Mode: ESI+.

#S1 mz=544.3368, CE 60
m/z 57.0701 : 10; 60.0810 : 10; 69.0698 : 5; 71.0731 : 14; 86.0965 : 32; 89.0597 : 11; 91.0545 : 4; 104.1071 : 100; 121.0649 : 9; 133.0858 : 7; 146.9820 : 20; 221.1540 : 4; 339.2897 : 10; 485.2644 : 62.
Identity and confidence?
[M+Na]+ of C26H52NO7P. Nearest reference: LPC 18:1; the fit is partial. Double-bond position and branching are not determined. Elutes at 10.6 min.
Fragment ions: m/z 86.0965 C5H12N+; m/z 104.1071 C5H14NO+; m/z 146.9820 C2H5NaO4P+; m/z 339.2897 C21H39O3+; m/z 485.2644 C23H43NaO7P+ (C3H9N lost)

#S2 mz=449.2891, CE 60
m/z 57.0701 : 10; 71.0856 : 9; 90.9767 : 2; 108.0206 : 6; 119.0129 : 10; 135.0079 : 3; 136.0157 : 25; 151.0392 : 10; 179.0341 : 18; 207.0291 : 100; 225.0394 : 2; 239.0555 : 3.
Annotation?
Likely formula C26H40O6 ([M+H]+, ion C26H41O6+). Estimated probability 0.97. Elutes at 11.1 min.
Chance of each structure for C26H40O6 [M+H]+: CCCCCCCCOC(=O)c1ccc(C(=O)OC)cc1C(=O)OCCCCCCCC (in silico): 0.06; CCCCC(CC)COC(=O)c1ccc(C(=O)OC)cc1C(=O)OCC(CC)CCCC (in silico): 0.05; other: 0.89
Fragment ions: m/z 57.0701 C4H9+; m/z 71.0856 C5H11+; m/z 136.0157 C7H4O3+•; m/z 151.0392 C8H7O3+; m/z 179.0341 C9H7O4+; m/z 207.0291 C10H7O5+

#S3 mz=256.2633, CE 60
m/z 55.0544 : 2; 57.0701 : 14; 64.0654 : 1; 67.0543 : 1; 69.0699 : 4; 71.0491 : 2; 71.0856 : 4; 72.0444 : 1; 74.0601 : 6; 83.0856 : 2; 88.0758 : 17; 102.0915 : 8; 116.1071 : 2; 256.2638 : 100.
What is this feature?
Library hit: Palmitamide; C16H33NO; [M+H]+; CCCCCCCCCCCCCCCC(N)=O. Chain, branch and double-bond positions are not determined. Elutes at 10.6 min.
Fragment ions: m/z 55.0544 C4H7+; m/z 57.0701 C4H9+ (C12H25NO lost); m/z 67.0543 C5H7+ (C11H27NO lost); m/z 69.0699 C5H9+ (C11H25NO lost); m/z 71.0491 C4H7O+ (C12H27N lost); m/z 71.0856 C5H11+ (C11H23NO lost); m/z 74.0601 C3H8NO+ (C13H26 lost); m/z 83.0856 C6H11+ (C10H23NO lost); m/z 88.0758 C4H10NO+ (C12H24 lost); m/z 102.0915 C5H12NO+ (C11H22 lost); m/z 116.1071 C6H14NO+ (C10H20 lost); m/z 256.2638 precursor

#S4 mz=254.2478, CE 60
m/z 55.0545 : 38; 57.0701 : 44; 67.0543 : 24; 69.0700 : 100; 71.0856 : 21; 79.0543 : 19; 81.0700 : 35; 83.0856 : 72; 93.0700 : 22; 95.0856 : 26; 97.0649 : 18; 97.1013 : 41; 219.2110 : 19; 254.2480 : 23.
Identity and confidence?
Composition C16H32NO+; not identified further. Estimated probability 1.00. Elutes at 10.3 min.
Fragment ions: m/z 55.0545 C4H7+ (C12H25NO lost); m/z 57.0701 C4H9+ (C12H23NO lost); m/z 67.0543 C5H7+ (C11H25NO lost); m/z 69.0700 C5H9+ (C11H23NO lost); m/z 71.0856 C5H11+ (C11H21NO lost); m/z 79.0543 C6H7+ (C10H25NO lost); m/z 81.0700 C6H9+ (C10H23NO lost); m/z 83.0856 C6H11+ (C10H21NO lost); m/z 93.0700 C7H9+ (C9H23NO lost); m/z 95.0856 C7H11+ (C9H21NO lost); m/z 97.0649 C6H9O+ (C10H23N lost); m/z 97.1013 C7H13+ (C9H19NO lost); m/z 219.2110 C16H27+ (H2O + NH3 lost); m/z 254.2480 precursor

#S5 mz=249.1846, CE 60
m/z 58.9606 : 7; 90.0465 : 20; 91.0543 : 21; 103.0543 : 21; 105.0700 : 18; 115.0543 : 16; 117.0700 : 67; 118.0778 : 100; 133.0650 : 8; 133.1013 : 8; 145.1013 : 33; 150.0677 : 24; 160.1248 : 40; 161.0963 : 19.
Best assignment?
Composition C16H25O2+; not identified further. Estimated probability 0.93. Elutes at 10.8 min.
Fragment ions: m/z 90.0465 C7H6+•; m/z 91.0543 C7H7+ (C9H18O2 lost); m/z 103.0543 C8H7+ (C8H18O2 lost); m/z 105.0700 C8H9+ (C8H16O2 lost); m/z 115.0543 C9H7+ (C7H18O2 lost); m/z 117.0700 C9H9+ (C7H16O2 lost); m/z 118.0778 C9H10+•; m/z 133.0650 C9H9O+ (C7H16O lost); m/z 133.1013 C10H13+ (C6H12O2 lost); m/z 145.1013 C11H13+ (C5H12O2 lost); m/z 150.0677 C9H10O2+•; m/z 160.1248 C12H16+•; m/z 161.0963 C11H13O+ (C5H12O lost)

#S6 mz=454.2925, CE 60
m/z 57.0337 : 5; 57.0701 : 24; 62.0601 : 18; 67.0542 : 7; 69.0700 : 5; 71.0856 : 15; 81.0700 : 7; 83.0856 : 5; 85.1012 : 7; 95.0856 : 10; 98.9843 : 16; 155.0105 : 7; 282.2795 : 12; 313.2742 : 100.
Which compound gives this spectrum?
Fragments are those of a lysophosphatidylethanolamine. Mass fits LPE 16:0, C21H44NO7P, as [M+H]+. Elutes at 10.5 min.
Fragment ions: m/z 57.0337 C3H5O+; m/z 57.0701 C4H9+; m/z 62.0601 C2H8NO+; m/z 67.0542 C5H7+; m/z 69.0700 C5H9+; m/z 71.0856 C5H11+; m/z 81.0700 C6H9+; m/z 83.0856 C6H11+; m/z 85.1012 C6H13+; m/z 95.0856 C7H11+; m/z 98.9843 H4O4P+; m/z 155.0105 C3H8O5P+; m/z 282.2795 C18H36NO+ (C3H9O6P lost); m/z 313.2742 C19H37O3+ (C2H8NO4P lost)

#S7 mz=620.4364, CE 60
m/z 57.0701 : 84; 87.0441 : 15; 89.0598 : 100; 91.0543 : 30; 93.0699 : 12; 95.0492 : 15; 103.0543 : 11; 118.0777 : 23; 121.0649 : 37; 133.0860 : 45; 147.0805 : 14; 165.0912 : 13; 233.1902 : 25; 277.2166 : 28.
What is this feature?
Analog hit: Nonoxynol-9 | CCCCCCCCCc1ccc(OCCOCCOCCOCCOCCOCCOCCOCCOCCO)cc1 | [M+NH4]+ | delta -14.0157 | -CH2. Ion C32H62NO10+, neutral C32H58O10. The formula is firmer than the structure. Elutes at 10.0 min.
Fragment ions: m/z 57.0701 C4H9+; m/z 87.0441 C4H7O2+; m/z 89.0598 C4H9O2+; m/z 91.0543 C7H7+; m/z 93.0699 C7H9+; m/z 95.0492 C6H7O+; m/z 121.0649 C8H9O+; m/z 133.0860 C6H13O3+; m/z 147.0805 C10H11O+; m/z 165.0912 C10H13O2+; m/z 233.1902 C16H25O+; m/z 277.2166 C18H29O2+

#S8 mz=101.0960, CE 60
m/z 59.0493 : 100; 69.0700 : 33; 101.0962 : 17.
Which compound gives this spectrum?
Composition C6H13O+; not identified further. Likely class: Organooxygen compounds. Estimated probability 0.99. Elutes at 11.8 min.
Fragment ions: m/z 59.0493 C3H7O+ (C3H6 lost); m/z 69.0700 C5H9+ (CH4O lost); m/z 101.0962 precursor

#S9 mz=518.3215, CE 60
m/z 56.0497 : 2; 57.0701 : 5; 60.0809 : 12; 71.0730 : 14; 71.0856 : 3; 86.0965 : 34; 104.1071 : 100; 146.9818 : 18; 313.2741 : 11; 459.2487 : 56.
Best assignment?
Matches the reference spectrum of LPC 16:0: C24H50NO7P, ion [M+Na]+. Elutes at 10.5 min.
Fragment ions: m/z 86.0965 C5H12N+; m/z 104.1071 C5H14NO+; m/z 146.9818 C2H5NaO4P+; m/z 313.2741 C19H37O3+; m/z 459.2487 C21H41NaO7P+ (C3H9N lost)

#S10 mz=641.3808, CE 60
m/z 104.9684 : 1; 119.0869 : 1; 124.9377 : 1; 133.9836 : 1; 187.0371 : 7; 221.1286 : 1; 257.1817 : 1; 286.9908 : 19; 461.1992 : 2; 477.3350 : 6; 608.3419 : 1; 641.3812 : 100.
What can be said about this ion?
No annotation. Elutes at 10.5 min.

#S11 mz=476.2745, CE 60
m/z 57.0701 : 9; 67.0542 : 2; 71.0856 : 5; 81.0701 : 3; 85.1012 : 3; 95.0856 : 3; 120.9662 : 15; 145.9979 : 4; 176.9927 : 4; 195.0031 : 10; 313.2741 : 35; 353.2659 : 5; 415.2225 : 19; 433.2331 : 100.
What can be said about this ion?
[M+Na]+ of LPE 16:0, C21H44NO7P; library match, given at the level the spectrum supports. The spectrum gives chain length, not branching or attachment site. Elutes at 10.5 min.
Fragment ions: m/z 57.0701 C4H9+; m/z 67.0542 C5H7+; m/z 71.0856 C5H11+; m/z 81.0701 C6H9+; m/z 85.1012 C6H13+; m/z 95.0856 C7H11+; m/z 145.9979 C2H6NNaO3P+; m/z 176.9927 C3H7NaO5P+; m/z 195.0031 C3H9NaO6P+; m/z 313.2741 C19H37O3+ (C2H7NNaO4P lost); m/z 353.2659 C19H38NaO4+ (C2H6NO3P lost); m/z 415.2225 C19H37NaO6P+ (C2H7NO lost); m/z 433.2331 C19H39NaO7P+ (C2H5N lost)

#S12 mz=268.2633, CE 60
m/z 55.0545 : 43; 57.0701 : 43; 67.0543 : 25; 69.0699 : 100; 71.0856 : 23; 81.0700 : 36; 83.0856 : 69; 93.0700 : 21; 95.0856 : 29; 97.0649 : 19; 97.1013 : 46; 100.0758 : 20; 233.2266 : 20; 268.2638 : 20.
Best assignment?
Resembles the [M+H]+ spectrum of FA 18:1 amide (m/z 282.2791); the precursor differs by -CH2. Formula C17H33NO, [M+H]+. Suggests one CH2 fewer (demethylated form or lower homolog). Elutes at 10.5 min.
Fragment ions: m/z 55.0545 C4H7+; m/z 57.0701 C4H9+; m/z 67.0543 C5H7+; m/z 69.0699 C5H9+ (C12H25NO lost); m/z 71.0856 C5H11+ (C12H23NO lost); m/z 81.0700 C6H9+ (C11H25NO lost); m/z 83.0856 C6H11+ (C11H23NO lost); m/z 93.0700 C7H9+ (C10H25NO lost); m/z 95.0856 C7H11+ (C10H23NO lost); m/z 97.0649 C6H9O+ (C11H25N lost); m/z 97.1013 C7H13+ (C10H21NO lost); m/z 100.0758 C5H10NO+ (C12H24 lost); m/z 233.2266 C17H29+ (H2O + NH3 lost); m/z 268.2638 precursor

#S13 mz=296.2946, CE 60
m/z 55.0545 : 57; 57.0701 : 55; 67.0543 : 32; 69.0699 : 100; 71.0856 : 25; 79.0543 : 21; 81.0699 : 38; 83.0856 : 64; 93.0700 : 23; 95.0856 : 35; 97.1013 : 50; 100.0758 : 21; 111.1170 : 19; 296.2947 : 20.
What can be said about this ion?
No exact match. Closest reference: FA 18:1 amide ([M+H]+ 282.2791), shifted by +14.0157 (+CH2). Likely C19H37NO, observed as [M+H]+. Most simply one more CH2 (methylated form or homolog), position undetermined. Elutes at 10.9 min.
Fragment ions: m/z 55.0545 C4H7+; m/z 57.0701 C4H9+; m/z 67.0543 C5H7+; m/z 69.0699 C5H9+; m/z 71.0856 C5H11+; m/z 79.0543 C6H7+; m/z 81.0699 C6H9+; m/z 83.0856 C6H11+; m/z 93.0700 C7H9+; m/z 95.0856 C7H11+; m/z 97.1013 C7H13+ (C12H25NO lost); m/z 100.0758 C5H10NO+ (C14H28 lost); m/z 111.1170 C8H15+ (C11H23NO lost); m/z 296.2947 precursor

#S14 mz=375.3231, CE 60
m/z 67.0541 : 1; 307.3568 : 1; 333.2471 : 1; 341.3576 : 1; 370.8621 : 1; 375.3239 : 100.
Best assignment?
Not annotated. Elutes at 10.6 min.

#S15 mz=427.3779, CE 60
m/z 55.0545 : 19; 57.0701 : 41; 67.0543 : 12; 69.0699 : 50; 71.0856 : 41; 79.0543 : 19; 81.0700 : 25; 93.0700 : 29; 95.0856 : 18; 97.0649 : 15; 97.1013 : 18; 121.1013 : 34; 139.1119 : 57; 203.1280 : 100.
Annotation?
Likely formula C26H50O4 ([M+H]+, ion C26H51O4+). Estimated probability 0.97. Elutes at 11.5 min.
Chance of each structure for C26H50O4 [M+H]+: bis (2ethylhexyl) sebacate, CCCCC(CC)COC(=O)CCCCCCCCC(=O)OCC(CC)CCCC: 0.11; Dioctyl sebacate, CCCCCCCCOC(=O)CCCCCCCCC(=O)OCCCCCCCC: 0.08; other: 0.81
Fragment ions: m/z 55.0545 C4H7+; m/z 57.0701 C4H9+; m/z 67.0543 C5H7+; m/z 69.0699 C5H9+; m/z 71.0856 C5H11+; m/z 79.0543 C6H7+; m/z 81.0700 C6H9+; m/z 93.0700 C7H9+; m/z 95.0856 C7H11+; m/z 97.0649 C6H9O+; m/z 97.1013 C7H13+; m/z 121.1013 C9H13+; m/z 139.1119 C9H15O+; m/z 203.1280 C10H19O4+

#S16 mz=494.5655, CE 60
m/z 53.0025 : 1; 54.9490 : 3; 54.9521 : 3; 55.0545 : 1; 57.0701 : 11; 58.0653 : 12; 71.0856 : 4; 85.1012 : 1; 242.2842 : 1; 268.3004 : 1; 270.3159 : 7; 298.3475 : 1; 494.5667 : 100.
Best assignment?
Composition C34H72N+; not identified further. Estimated probability 1.00. Elutes at 10.9 min.
Fragment ions: m/z 55.0545 C4H7+; m/z 57.0701 C4H9+; m/z 58.0653 C3H8N+; m/z 71.0856 C5H11+; m/z 85.1012 C6H13+; m/z 242.2842 C16H36N+; m/z 268.3004 C18H38N+; m/z 270.3159 C18H40N+; m/z 298.3475 C20H44N+ (C14H28 lost); m/z 494.5667 precursor

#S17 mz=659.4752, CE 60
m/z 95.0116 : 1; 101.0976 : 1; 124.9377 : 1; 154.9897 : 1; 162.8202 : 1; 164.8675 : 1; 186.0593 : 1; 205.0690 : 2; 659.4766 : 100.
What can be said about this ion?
Unassigned. Elutes at 10.3 min.

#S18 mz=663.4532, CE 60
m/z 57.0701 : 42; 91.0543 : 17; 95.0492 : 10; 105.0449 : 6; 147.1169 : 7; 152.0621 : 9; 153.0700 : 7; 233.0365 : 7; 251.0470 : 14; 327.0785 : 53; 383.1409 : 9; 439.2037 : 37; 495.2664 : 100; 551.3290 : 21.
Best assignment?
Unassigned. Elutes at 12.0 min.

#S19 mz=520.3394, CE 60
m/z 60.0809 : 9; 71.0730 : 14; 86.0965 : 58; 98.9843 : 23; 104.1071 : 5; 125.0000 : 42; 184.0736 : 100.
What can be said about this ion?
lysophosphatidylcholine; LPC 18:2; C26H50NO7P; [M+H]+. Elutes at 10.3 min.
Fragment ions: m/z 60.0809 C3H10N+; m/z 86.0965 C5H12N+; m/z 98.9843 H4O4P+; m/z 104.1071 C5H14NO+; m/z 125.0000 C2H6O4P+; m/z 184.0736 C5H15NO4P+

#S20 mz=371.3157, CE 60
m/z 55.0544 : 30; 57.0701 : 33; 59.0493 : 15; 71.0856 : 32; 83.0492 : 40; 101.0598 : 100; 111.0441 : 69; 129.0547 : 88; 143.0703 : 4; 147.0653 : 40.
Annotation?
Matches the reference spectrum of Di(2-ethylhexyl) adipate. Formula C22H42O4, ion [M+H]+, structure CCCCC(CC)COC(=O)CCCCC(=O)OCC(CC)CCCC. Elutes at 11.1 min.
Fragment ions: m/z 55.0544 C4H7+; m/z 57.0701 C4H9+; m/z 71.0856 C5H11+; m/z 83.0492 C5H7O+; m/z 101.0598 C5H9O2+; m/z 111.0441 C6H7O2+; m/z 129.0547 C6H9O3+; m/z 147.0653 C6H11O4+

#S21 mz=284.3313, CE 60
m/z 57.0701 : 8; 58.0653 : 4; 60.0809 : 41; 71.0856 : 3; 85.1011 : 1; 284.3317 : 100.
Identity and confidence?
Likely formula C19H42N ([M]+, ion C19H42N+). Estimated probability 1.00. Elutes at 9.8 min.
Chance of each structure for C19H42N [M]+: cetrimonium, CCCCCCCCCCCCCCCC[N+](C)(C)C: 0.18; other: 0.82
Fragment ions: m/z 57.0701 C4H9+; m/z 58.0653 C3H8N+; m/z 60.0809 C3H10N+; m/z 71.0856 C5H11+; m/z 284.3317 precursor

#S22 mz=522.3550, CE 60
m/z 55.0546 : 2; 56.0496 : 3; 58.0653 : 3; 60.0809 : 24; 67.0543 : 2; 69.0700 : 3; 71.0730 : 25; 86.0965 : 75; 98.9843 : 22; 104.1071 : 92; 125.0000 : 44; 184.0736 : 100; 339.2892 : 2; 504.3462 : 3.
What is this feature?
[M+H]+ of LPC 18:1, C26H52NO7P (rule-based lipid annotation). Double-bond position and branching are not determined. Elutes at 10.6 min.
Fragment ions: m/z 60.0809 C3H10N+; m/z 86.0965 C5H12N+; m/z 98.9843 H4O4P+; m/z 104.1071 C5H14NO+; m/z 125.0000 C2H6O4P+; m/z 184.0736 C5H15NO4P+

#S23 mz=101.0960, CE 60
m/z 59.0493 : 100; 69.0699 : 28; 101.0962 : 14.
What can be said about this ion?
Composition C6H13O+; not identified further. Estimated probability 0.99. Elutes at 12.3 min.
Fragment ions: m/z 59.0493 C3H7O+ (C3H6 lost); m/z 69.0699 C5H9+ (CH4O lost); m/z 101.0962 precursor

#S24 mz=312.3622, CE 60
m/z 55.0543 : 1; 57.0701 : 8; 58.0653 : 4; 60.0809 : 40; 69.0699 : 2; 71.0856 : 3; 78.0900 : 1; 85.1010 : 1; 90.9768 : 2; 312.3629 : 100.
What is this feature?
Composition C21H46N+; not identified further. Estimated probability 1.00. Elutes at 10.2 min.
Fragment ions: m/z 57.0701 C4H9+; m/z 58.0653 C3H8N+; m/z 60.0809 C3H10N+; m/z 69.0699 C5H9+; m/z 71.0856 C5H11+; m/z 312.3629 precursor

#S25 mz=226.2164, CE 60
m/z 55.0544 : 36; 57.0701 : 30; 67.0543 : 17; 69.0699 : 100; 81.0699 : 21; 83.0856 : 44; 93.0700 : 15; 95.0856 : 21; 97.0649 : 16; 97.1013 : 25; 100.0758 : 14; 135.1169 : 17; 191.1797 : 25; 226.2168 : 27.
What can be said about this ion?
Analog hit: FA 18:1 amide | [M+H]+ | delta -56.0626 | -C4H8. That gives C14H27NO ([M+H]+). Suggests C4H8 fewer (shorter chain). Elutes at 9.8 min.
Fragment ions: m/z 55.0544 C4H7+ (C10H21NO lost); m/z 57.0701 C4H9+ (C10H19NO lost); m/z 67.0543 C5H7+ (C9H21NO lost); m/z 69.0699 C5H9+ (C9H19NO lost); m/z 81.0699 C6H9+ (C8H19NO lost); m/z 83.0856 C6H11+ (C8H17NO lost); m/z 93.0700 C7H9+ (C7H19NO lost); m/z 95.0856 C7H11+ (C7H17NO lost); m/z 97.0649 C6H9O+ (C8H19N lost); m/z 97.1013 C7H13+ (C7H15NO lost); m/z 100.0758 C5H10NO+ (C9H18 lost); m/z 191.1797 C14H23+ (H2O + NH3 lost); m/z 226.2168 precursor

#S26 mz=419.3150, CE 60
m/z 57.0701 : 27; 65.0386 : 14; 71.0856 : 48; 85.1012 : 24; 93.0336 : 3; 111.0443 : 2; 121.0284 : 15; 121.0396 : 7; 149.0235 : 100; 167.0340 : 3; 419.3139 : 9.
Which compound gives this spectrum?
Putatively Diisononyl phthalate (C26H42O4, [M+H]+): CC(C)CCCCCCOC(=O)c1ccccc1C(=O)OCCCCCCC(C)C Could also be Maxacalcitol (C=C1C(=CC=C2CCCC3(C)C2CCC3C(C)OCCC(C)(C)O)CC(O)CC1O). Elutes at 11.3 min.
Fragment ions: m/z 57.0701 C4H9+; m/z 71.0856 C5H11+; m/z 85.1012 C6H13+; m/z 121.0284 C7H5O2+; m/z 149.0235 C8H5O3+; m/z 419.3139 precursor

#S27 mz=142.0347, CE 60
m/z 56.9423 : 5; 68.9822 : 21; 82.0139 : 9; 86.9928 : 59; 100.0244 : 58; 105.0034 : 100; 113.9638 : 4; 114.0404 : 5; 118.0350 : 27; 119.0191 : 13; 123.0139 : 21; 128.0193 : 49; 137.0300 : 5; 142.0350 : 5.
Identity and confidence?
Not annotated. Elutes at 12.3 min.

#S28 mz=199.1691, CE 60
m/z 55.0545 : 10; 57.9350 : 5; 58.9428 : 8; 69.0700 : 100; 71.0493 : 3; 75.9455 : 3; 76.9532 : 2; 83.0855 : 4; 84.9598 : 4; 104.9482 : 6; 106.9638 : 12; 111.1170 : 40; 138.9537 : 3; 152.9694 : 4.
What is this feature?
Composition C12H23O2+; not identified further. Estimated probability 1.00. Elutes at 9.8 min.
Fragment ions: m/z 55.0545 C4H7+ (C8H16O2 lost); m/z 69.0700 C5H9+ (C7H14O2 lost); m/z 83.0855 C6H11+ (C6H12O2 lost); m/z 111.1170 C8H15+ (C4H8O2 lost)

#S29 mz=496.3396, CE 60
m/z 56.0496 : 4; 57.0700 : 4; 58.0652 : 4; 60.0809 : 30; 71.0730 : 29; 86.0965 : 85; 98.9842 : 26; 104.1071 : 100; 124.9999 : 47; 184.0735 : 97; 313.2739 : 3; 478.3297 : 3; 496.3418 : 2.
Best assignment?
Lipid: LPC 16:0 (C24H50NO7P, [M+H]+). Branching and the place of the chain on the backbone are not determined. Elutes at 10.5 min.
Fragment ions: m/z 57.0700 C4H9+; m/z 60.0809 C3H10N+; m/z 86.0965 C5H12N+; m/z 98.9842 H4O4P+; m/z 104.1071 C5H14NO+; m/z 124.9999 C2H6O4P+; m/z 184.0735 C5H15NO4P+; m/z 496.3418 precursor

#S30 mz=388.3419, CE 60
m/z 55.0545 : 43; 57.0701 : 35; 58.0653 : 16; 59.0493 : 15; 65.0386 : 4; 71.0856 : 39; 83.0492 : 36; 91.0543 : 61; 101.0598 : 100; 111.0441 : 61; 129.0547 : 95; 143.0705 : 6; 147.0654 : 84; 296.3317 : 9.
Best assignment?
Composition C22H46NO4+; not identified further. Estimated probability 1.00. Elutes at 11.1 min.
Fragment ions: m/z 55.0545 C4H7+; m/z 57.0701 C4H9+; m/z 59.0493 C3H7O+; m/z 65.0386 C5H5+; m/z 71.0856 C5H11+; m/z 83.0492 C5H7O+; m/z 91.0543 C7H7+; m/z 101.0598 C5H9O2+; m/z 111.0441 C6H7O2+; m/z 129.0547 C6H9O3+; m/z 143.0705 C7H11O3+; m/z 147.0654 C6H11O4+; m/z 296.3317 C20H42N+ (C2H4O4 lost)

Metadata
Organism or sample type: Cormus domestica
Mass spectrometer: Thermo Q Exactive Orbitrap
This injection: method: positive mode, data-dependent top5 MS2; time: T1 (harvest ripening stage 1); extract: ethanol:water 4:1; material: fruit; chromatography: Reversed phase; ACQUITY UPLC BEH C18 (100 x 2.1mm,1.7um)
Study: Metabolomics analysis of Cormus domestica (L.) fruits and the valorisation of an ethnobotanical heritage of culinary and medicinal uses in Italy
